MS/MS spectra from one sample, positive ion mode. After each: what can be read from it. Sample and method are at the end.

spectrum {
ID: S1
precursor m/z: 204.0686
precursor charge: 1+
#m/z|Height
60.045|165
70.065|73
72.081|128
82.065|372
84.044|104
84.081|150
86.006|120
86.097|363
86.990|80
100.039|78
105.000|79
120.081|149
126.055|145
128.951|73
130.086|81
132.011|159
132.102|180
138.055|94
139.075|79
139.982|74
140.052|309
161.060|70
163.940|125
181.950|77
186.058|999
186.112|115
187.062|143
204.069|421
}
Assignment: The ion is C8H14NO3S+. Class: Carboxylic acids and derivatives. Confidence 0.97. tR 0.9 min.
Annotated peaks: 60.045 C2H6NO+ | 70.065 C4H8N+ | 72.081 C4H10N+ | 82.065 C5H8N+ | 84.044 C4H6NO+ | 84.081 C5H10N+ | 86.006 C3H4NS+ | 86.097 C5H12N+ | 86.990 C3H3OS+ | 100.039 C4H6NO2+ | 105.000 C3H5O2S+ loss of C5H9NO | 120.081 C8H10N+ loss of H4O3S | 126.055 C6H8NO2+ loss of C2H6OS | 130.086 C6H12NO2+ loss of C2H2OS | 132.011 C4H6NO2S+ loss of C4H8O | 132.102 C6H14NO2+ loss of C2OS | 138.055 C7H8NO2+ loss of CH6OS | 139.075 C8H11O2+ loss of H3NOS | 140.052 C7H10NS+ loss of CH2O2 + H2O | 186.058 C8H12NO2S+ loss of H2O | 204.069 C8H14NO3S+ (precursor)

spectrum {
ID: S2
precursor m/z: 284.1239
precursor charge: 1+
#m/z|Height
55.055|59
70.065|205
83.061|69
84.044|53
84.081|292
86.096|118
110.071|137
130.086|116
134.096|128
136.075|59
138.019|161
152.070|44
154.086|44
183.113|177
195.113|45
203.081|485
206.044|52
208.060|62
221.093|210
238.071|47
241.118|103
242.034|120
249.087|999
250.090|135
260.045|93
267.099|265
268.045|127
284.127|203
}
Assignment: The ion is C12H18N3O5+. Confidence 0.99. tR 0.9 min.
Annotated peaks: 55.055 C4H7+ | 70.065 C4H8N+ | 83.061 C4H7N2+ | 84.044 C4H6NO+ | 84.081 C5H10N+ | 86.096 C5H12N+ | 110.071 C5H8N3+ | 130.086 C6H12NO2+ | 134.096 C9H12N+ | 136.075 C8H10NO+ | 138.019 C6H4NO3+ | 152.070 C8H10NO2+ | 154.086 C8H12NO2+ | 183.113 C9H15N2O2+ | 195.113 C10H15N2O2+ loss of C2H3NO3 | 203.081 C11H11N2O2+ loss of CH7NO3 | 206.044 C10H8NO4+ loss of C2H10N2O | 208.060 C10H10NO4+ loss of C2H8N2O | 221.093 C11H13N2O3+ loss of CH5NO2 | 238.071 C11H12NO5+ loss of CH6N2 | 241.118 C11H17N2O4+ loss of HNCO | 249.087 C12H13N2O4+ loss of H2O + NH3 | 267.099 C12H15N2O5+ loss of NH3 | 284.127 C12H18N3O5+ (precursor)

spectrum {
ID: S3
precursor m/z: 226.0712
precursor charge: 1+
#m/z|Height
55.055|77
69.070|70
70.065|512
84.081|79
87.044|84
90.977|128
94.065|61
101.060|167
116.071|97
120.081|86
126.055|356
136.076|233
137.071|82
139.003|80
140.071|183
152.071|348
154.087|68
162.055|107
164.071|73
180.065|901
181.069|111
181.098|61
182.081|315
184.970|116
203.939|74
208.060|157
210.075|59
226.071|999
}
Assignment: Likely formula C10H11NO5 ([M+H]+, ion C10H12NO5+). Confidence 0.76. tR 0.9 min.
Annotated peaks: 55.055 C4H7+ | 69.070 C5H9+ | 70.065 C4H8N+ | 87.044 C4H7O2+ | 94.065 C6H8N+ | 101.060 C5H9O2+ | 120.081 C8H10N+ | 126.055 C6H8NO2+ | 136.076 C8H10NO+ loss of C2H2O4 | 140.071 C7H10NO2+ loss of C3H2O3 | 152.071 C8H10NO2+ loss of C2H2O3 | 154.087 C8H12NO2+ loss of C2O3 | 162.055 C9H8NO2+ loss of CH2O2 + H2O | 164.071 C9H10NO2+ loss of CH2O3 | 180.065 C9H10NO3+ loss of CH2O2 | 182.081 C9H12NO3+ loss of CO2 | 208.060 C10H10NO4+ loss of H2O | 226.071 C10H12NO5+ (precursor)

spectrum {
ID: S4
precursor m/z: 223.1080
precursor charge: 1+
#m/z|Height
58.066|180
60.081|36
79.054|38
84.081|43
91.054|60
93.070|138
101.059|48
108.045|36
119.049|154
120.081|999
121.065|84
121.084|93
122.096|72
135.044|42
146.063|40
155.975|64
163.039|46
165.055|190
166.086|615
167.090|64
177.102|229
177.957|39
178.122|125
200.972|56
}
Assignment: Likely formula C11H14N2O3 ([M+H]+, ion C11H15N2O3+). Confidence 0.76. tR 1.0 min.
Structure candidates for C11H14N2O3 [M+H]+, most likely first: Glycyl-phenylalanine, NCC(=O)NC(Cc1ccccc1)C(=O)O, p=10% | not listed, p=90%
Annotated peaks: 58.066 C3H8N+ | 84.081 C5H10N+ | 91.054 C7H7+ | 93.070 C7H9+ | 101.059 C5H9O2+ | 119.049 C8H7O+ | 120.081 C8H10N+ | 121.065 C8H9O+ | 122.096 C8H12N+ | 135.044 C8H7O2+ loss of C3H8N2O | 163.039 C9H7O3+ loss of C2H8N2 | 165.055 C9H9O3+ loss of C2H6N2 | 166.086 C9H12NO2+ loss of C2H3NO | 177.102 C10H13N2O+ loss of CH2O2

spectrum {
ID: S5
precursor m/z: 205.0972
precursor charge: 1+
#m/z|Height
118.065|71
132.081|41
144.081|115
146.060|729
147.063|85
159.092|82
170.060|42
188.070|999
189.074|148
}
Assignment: [M+H]+, C11H12N2O2, c1ccc2c(CC(N)C(=O)O)c[nH]c2c1, Tryptophan [level 2] Could also be O=C(O)CNCc1c[nH]c2ccccc12. Belongs to Organoheterocyclic compounds / Indoles and derivatives. tR 1.0 min.
Annotated peaks: 118.065 C8H8N+ loss of C3H5NO2 | 132.081 C9H10N+ loss of C2H3NO2 | 144.081 C10H10N+ loss of CH3NO2 | 146.060 C9H8NO+ loss of C2H5NO | 159.092 C10H11N2+ loss of CH2O2 | 170.060 C11H8NO+ loss of H2O + NH3 | 188.070 C11H10NO2+ loss of NH3

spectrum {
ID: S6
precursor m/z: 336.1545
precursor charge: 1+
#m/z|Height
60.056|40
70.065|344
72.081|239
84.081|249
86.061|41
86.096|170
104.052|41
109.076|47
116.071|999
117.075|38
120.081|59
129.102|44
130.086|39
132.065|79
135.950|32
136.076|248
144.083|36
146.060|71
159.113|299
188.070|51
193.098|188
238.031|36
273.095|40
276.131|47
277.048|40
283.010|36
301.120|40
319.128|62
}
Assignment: Likely formula C16H21N3O5 ([M+H]+, ion C16H22N3O5+). Class: Carboxylic acids and derivatives. Confidence 0.81. tR 1.0 min.
Structure candidates for C16H21N3O5 [M+H]+, most likely first: Gly-Tyr-Pro, NCC(=O)NC(Cc1ccc(O)cc1)C(=O)N1CCCC1C(=O)O, p=14% | not listed, p=86%
Annotated peaks: 70.065 C4H8N+ | 72.081 C4H10N+ | 84.081 C5H10N+ | 86.061 C4H8NO+ | 86.096 C5H12N+ | 109.076 C6H9N2+ | 116.071 C5H10NO2+ | 120.081 C8H10N+ | 129.102 C6H13N2O+ | 132.065 C5H10NO3+ | 136.076 C8H10NO+ | 146.060 C9H8NO+ | 159.113 C7H15N2O2+ | 188.070 C11H10NO2+ | 193.098 C10H13N2O2+ | 319.128 C16H19N2O5+ loss of NH3

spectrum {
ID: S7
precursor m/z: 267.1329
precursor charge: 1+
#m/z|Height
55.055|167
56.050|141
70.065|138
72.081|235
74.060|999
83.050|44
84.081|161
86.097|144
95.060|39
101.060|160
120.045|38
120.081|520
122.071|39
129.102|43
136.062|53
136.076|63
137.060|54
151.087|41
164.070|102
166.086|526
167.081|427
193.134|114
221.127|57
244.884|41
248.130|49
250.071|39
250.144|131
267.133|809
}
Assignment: Formula C13H18N2O4, ion [M+H]+. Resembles H-Thr-Phe-OH (N(C(=O)C(N)C(C)O)C(Cc1ccccc1)C(=O)O) but not peak for peak; possibly an isomer. Class: Organic acids and derivatives / Carboxylic acids and derivatives. tR 1.0 min.
Annotated peaks: 56.050 C3H6N+ | 70.065 C4H8N+ | 72.081 C4H10N+ | 74.060 C3H8NO+ | 84.081 C5H10N+ | 86.097 C5H12N+ | 120.081 C8H10N+ | 129.102 C6H13N2O+ | 136.076 C8H10NO+ | 137.060 C8H9O2+ | 166.086 C9H12NO2+ | 221.127 C12H17N2O2+ loss of CH2O2 | 267.133 C13H19N2O4+ (precursor)

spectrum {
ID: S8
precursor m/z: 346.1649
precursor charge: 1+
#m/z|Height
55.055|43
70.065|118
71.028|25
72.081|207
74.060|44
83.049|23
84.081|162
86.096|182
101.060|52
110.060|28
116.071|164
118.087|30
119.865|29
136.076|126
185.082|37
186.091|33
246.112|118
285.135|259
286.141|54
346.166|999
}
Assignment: Level 4: C19H24NO5+. tR 1.1 min.
Annotated peaks: 55.055 C4H7+ | 70.065 C4H8N+ | 72.081 C4H10N+ | 74.060 C3H8NO+ | 83.049 C5H7O+ | 84.081 C5H10N+ | 86.096 C5H12N+ | 101.060 C5H9O2+ | 110.060 C6H8NO+ | 116.071 C5H10NO2+ | 118.087 C5H12NO2+ | 136.076 C8H10NO+ | 186.091 C12H12NO+ | 246.112 C14H16NO3+ | 285.135 C17H19NO3+• | 346.166 C19H24NO5+ (precursor)

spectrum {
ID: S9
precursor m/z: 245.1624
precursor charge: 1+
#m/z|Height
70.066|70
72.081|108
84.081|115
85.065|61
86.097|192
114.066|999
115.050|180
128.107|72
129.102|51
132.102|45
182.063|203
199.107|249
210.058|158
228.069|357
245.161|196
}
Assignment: Likely formula C10H20N4O3 ([M+H]+, ion C10H21N4O3+). Class: Carboxylic acids and derivatives. Confidence 0.97. tR 1.1 min.
Structure candidates for C10H20N4O3 [M+H]+, most likely first: CCC(C)C(NC(=O)CN(C)C(=N)N)C(=O)O, p=16% | CC(C)CC(NC(=O)CN(C)C(=N)N)C(=O)O, p=11% | not listed, p=73%
Annotated peaks: 70.066 C4H8N+ | 72.081 C4H10N+ | 84.081 C5H10N+ | 85.065 C5H9O+ | 86.097 C5H12N+ | 114.066 C4H8N3O+ | 115.050 C4H7N2O2+ | 128.107 C7H14NO+ | 129.102 C6H13N2O+ | 132.102 C6H14NO2+ | 199.107 C9H15N2O3+ loss of CH6N2 | 245.161 C10H21N4O3+ (precursor)

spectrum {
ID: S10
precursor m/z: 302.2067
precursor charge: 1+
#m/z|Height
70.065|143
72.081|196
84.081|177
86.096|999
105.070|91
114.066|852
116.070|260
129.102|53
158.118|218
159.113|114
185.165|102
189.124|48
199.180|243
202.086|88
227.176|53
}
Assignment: Likely formula C14H27N3O4 ([M+H]+, ion C14H28N3O4+). Confidence 0.90. tR 1.2 min.
Annotated peaks: 70.065 C4H8N+ | 72.081 C4H10N+ | 84.081 C5H10N+ | 86.096 C5H12N+ | 105.070 C8H9+ | 114.066 C4H8N3O+ | 129.102 C6H13N2O+ | 158.118 C8H16NO2+ | 159.113 C7H15N2O2+ | 185.165 C10H21N2O+ | 189.124 C8H17N2O3+ | 199.180 C11H23N2O+ | 227.176 C12H23N2O2+ loss of C2H5NO2

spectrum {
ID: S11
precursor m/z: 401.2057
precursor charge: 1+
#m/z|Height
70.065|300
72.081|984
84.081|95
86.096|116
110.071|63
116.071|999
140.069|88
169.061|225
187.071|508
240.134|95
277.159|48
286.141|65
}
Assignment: Likely formula C17H28N4O7 ([M+H]+, ion C17H29N4O7+). Confidence 0.98. tR 1.2 min.
Structure candidates for C17H28N4O7 [M+H]+, most likely first: CC(C)C(NC(=O)CNC(=O)C(N)CCC(=O)O)C(=O)N1CCCC1C(=O)O (in silico), p=19% | not listed, p=81%
Annotated peaks: 70.065 C4H8N+ | 72.081 C4H10N+ | 84.081 C5H10N+ | 86.096 C5H12N+ | 110.071 C5H8N3+ | 116.071 C5H10NO2+ | 169.061 C7H9N2O3+ | 187.071 C7H11N2O4+ | 240.134 C11H18N3O3+

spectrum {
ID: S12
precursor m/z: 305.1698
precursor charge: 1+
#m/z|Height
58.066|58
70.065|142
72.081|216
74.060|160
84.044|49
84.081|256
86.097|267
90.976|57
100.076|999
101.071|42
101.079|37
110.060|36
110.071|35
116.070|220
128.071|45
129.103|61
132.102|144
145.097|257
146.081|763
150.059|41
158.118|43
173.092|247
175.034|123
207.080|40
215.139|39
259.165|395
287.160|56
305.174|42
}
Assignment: Likely formula C13H24N2O6 ([M+H]+, ion C13H25N2O6+). Class: Carboxylic acids and derivatives. Confidence 0.97. tR 1.2 min.
Structure candidates for C13H24N2O6 [M+H]+, most likely first: CCC(C)C(NC(=O)C(NC(C)C(=O)O)C(C)O)C(=O)O (in silico), p=5% | CCC(C)C(NC(=O)C(C)NC(C(=O)O)C(C)O)C(=O)O (in silico), p=5% | not listed, p=90%
Annotated peaks: 58.066 C3H8N+ | 70.065 C4H8N+ | 72.081 C4H10N+ | 74.060 C3H8NO+ | 84.044 C4H6NO+ | 84.081 C5H10N+ | 86.097 C5H12N+ | 100.076 C5H10NO+ | 101.071 C4H9N2O+ | 116.070 C5H10NO2+ | 128.071 C6H10NO2+ | 129.103 C6H13N2O+ | 132.102 C6H14NO2+ | 145.097 C6H13N2O2+ | 146.081 C6H12NO3+ | 158.118 C8H16NO2+ | 173.092 C7H13N2O3+ | 175.034 C5H7N2O5+ | 259.165 C12H23N2O4+ loss of CH2O2 | 287.160 C13H23N2O5+ loss of H2O | 305.174 C13H25N2O6+ (precursor)

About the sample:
Organism or sample type: Mus musculus
MS platform: Q Exactive
Preparation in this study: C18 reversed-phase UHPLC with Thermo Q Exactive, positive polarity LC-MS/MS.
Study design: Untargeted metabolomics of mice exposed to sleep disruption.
Treatment: sleep disruption (group not specified)
Strain: C57BL/6N
Method: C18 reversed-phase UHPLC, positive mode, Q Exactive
Dataset: ONR MouseStudy
Tags: Sleep disruption
Accession: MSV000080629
